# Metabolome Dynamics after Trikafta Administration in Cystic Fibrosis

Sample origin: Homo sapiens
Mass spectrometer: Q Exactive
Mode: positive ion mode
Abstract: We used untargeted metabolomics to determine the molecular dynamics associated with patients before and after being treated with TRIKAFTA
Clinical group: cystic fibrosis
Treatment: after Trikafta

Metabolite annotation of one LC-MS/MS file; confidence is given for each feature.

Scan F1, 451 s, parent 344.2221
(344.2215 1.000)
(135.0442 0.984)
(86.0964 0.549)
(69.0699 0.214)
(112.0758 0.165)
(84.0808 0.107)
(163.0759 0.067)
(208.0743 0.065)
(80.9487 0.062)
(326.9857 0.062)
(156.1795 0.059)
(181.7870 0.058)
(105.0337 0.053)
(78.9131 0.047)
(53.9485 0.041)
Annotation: Level 3: C21H29NO3 | [M+H]+ | Piperolein B or isomer | O=C(CCCCCCC=Cc1ccc2c(c1)OCO2)N1CCCCC1.
Fragment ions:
344.2215: C21H30NO3+ (precursor)
135.0442: C8H7O2+
112.0758: C6H10NO+
86.0964: C5H12N+
84.0808: C5H10N+
69.0699: C5H9+

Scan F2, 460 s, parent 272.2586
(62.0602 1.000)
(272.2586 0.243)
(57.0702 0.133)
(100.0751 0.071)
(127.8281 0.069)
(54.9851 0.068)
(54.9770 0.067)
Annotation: N-acylethanolamine; NAE 14:0; C16H33NO2; [M+H]+.
Fragment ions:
272.2586: C16H34NO2+ (precursor)
100.0751: C5H10NO+
62.0602: C2H8NO+
57.0702: C4H9+

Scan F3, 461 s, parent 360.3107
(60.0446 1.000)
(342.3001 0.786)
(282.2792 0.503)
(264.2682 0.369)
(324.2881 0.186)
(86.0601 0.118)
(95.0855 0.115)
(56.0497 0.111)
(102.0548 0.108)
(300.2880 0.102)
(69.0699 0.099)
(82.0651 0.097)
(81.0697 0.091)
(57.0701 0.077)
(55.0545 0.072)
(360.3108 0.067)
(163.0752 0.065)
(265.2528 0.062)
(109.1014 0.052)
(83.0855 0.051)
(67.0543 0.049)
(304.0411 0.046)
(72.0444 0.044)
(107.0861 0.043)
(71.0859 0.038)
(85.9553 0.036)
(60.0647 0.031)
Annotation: [M+H]+ of Cer 20:0;O3, C20H41NO4; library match, given at the level the spectrum supports.
Fragment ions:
360.3108: C20H42NO4+ (precursor)
342.3001: C20H40NO3+ (loss of H2O)
282.2792: C18H36NO+ (loss of C2H6O3)
265.2528: C18H33O+ (loss of C2H9NO3)
264.2682: C18H34N+ (loss of C2H8O4)
109.1014: C8H13+
107.0861: C8H11+
102.0548: C4H8NO2+
95.0855: C7H11+
86.0601: C4H8NO+
83.0855: C6H11+
82.0651: C5H8N+
81.0697: C6H9+
72.0444: C3H6NO+
71.0859: C5H11+
69.0699: C5H9+
67.0543: C5H7+
60.0446: C2H6NO+
57.0701: C4H9+
56.0497: C3H6N+
55.0545: C4H7+

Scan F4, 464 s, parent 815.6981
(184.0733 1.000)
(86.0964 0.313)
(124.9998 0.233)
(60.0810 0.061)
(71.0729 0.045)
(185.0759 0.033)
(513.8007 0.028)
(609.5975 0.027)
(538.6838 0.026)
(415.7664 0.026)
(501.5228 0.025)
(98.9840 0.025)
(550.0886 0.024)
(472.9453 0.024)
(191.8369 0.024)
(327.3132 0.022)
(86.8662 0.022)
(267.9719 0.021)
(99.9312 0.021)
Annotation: sphingomyelin; SM 42:1;O2; C47H95N2O6P; [M+H]+. Sum composition; the individual chains are not resolved.
Fragment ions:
184.0733: C5H15NO4P+
124.9998: C2H6O4P+
86.0964: C5H12N+
60.0810: C3H10N+

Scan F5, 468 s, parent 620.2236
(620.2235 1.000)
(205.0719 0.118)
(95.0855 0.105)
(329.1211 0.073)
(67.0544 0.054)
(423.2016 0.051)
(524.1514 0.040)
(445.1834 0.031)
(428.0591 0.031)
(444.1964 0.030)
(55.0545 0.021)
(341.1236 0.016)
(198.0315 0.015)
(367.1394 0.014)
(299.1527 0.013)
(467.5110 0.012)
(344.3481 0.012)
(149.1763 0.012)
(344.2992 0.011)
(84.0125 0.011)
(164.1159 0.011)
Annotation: Tentative: Elexacaftor (C26H34F3N7O4S, [M+Na]+), C(Oc1ccn(-c2ccc(C(=O)NS(=O)(=O)c3cn(C)nc3C)c(N3CC(C)CC3(C)C)n2)n1)C(C)(C)C(F)(F)F, or a close isomer.
Fragment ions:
620.2235: C26H34F3N7NaO4S+ (precursor)
428.0591: C17H13F2N5NaO3S+
205.0719: C9H9N4O2+
95.0855: C7H11+
67.0544: C5H7+

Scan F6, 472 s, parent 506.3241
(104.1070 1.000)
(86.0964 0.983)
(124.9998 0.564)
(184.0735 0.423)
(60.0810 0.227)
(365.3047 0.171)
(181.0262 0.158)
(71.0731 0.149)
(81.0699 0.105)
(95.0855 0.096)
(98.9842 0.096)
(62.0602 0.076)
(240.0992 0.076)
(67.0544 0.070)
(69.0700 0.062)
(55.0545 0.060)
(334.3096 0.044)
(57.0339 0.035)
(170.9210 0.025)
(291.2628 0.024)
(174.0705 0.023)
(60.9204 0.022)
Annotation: The ion is C25H49NO7P+. (p = 1.00).
Fragment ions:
365.3047: C23H41O3+
334.3096: C22H40NO+
240.0992: C8H19NO5P+
184.0735: C5H15NO4P+
181.0262: C5H10O5P+
124.9998: C2H6O4P+
104.1070: C5H14NO+
98.9842: H4O4P+
95.0855: C7H11+
86.0964: C5H12N+
81.0699: C6H9+
69.0700: C5H9+
67.0544: C5H7+
62.0602: C2H8NO+
60.0810: C3H10N+
55.0545: C4H7+

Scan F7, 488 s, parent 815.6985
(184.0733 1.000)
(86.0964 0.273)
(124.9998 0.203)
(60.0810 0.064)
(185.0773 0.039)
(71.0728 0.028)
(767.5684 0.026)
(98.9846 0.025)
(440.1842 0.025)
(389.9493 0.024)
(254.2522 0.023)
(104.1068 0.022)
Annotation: Lipid: SM 42:1;O2 (C47H95N2O6P, [M+H]+). Only the total of carbons and double bonds is known.
Fragment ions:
184.0733: C5H15NO4P+
124.9998: C2H6O4P+
86.0964: C5H12N+
60.0810: C3H10N+

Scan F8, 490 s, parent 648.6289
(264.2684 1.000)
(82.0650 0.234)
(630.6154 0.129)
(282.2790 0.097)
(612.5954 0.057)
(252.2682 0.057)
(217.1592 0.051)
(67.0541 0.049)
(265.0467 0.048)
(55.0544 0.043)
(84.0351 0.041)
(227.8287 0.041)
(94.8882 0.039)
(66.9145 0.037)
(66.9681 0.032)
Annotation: Fragments are those of a ceramide. Mass fits Cer 18:1;O2/24:1, C42H81NO3, as [M+H]+. Double-bond positions are not determined.
Fragment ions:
282.2790: C18H36NO+
264.2684: C18H34N+
252.2682: C17H34N+
217.1592: C15H21O+
82.0650: C5H8N+
67.0541: C5H7+
55.0544: C4H7+

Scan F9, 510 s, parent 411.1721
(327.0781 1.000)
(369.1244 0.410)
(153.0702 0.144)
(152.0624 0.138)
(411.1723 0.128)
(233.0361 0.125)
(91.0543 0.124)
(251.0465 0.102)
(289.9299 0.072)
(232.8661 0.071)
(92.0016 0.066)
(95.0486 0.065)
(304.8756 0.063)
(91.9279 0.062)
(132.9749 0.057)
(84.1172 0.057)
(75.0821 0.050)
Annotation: Formula C24H27O4P, ion [M+H]+. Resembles Bis(2-isopropylphenyl) phenyl phosphate (CC(C)c1ccccc1OP(=O)(Oc1ccccc1)Oc1ccccc1C(C)C) but not peak for peak; possibly an isomer.
Fragment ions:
411.1723: C24H28O4P+ (precursor)
369.1244: C21H22O4P+ (loss of C3H6)
327.0781: C18H16O4P+ (loss of C6H12)
251.0465: C12H12O4P+
233.0361: C12H10O3P+
153.0702: C12H9+
152.0624: C12H8+•
91.0543: C7H7+

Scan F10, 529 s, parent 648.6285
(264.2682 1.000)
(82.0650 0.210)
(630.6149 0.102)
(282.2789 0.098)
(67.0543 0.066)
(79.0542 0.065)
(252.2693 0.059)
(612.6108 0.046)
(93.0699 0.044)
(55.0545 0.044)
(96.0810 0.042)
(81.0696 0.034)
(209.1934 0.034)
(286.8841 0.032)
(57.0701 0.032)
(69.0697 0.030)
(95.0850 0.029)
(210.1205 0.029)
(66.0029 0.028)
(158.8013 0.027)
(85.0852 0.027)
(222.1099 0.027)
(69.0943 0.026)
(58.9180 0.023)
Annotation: Head-group and chain ions give ceramide: Cer 18:1;O2/24:1, C42H81NO3, [M+H]+.
Fragment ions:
282.2789: C18H36NO+
264.2682: C18H34N+
252.2693: C17H34N+
96.0810: C6H10N+
93.0699: C7H9+
82.0650: C5H8N+
79.0542: C6H7+
67.0543: C5H7+
55.0545: C4H7+
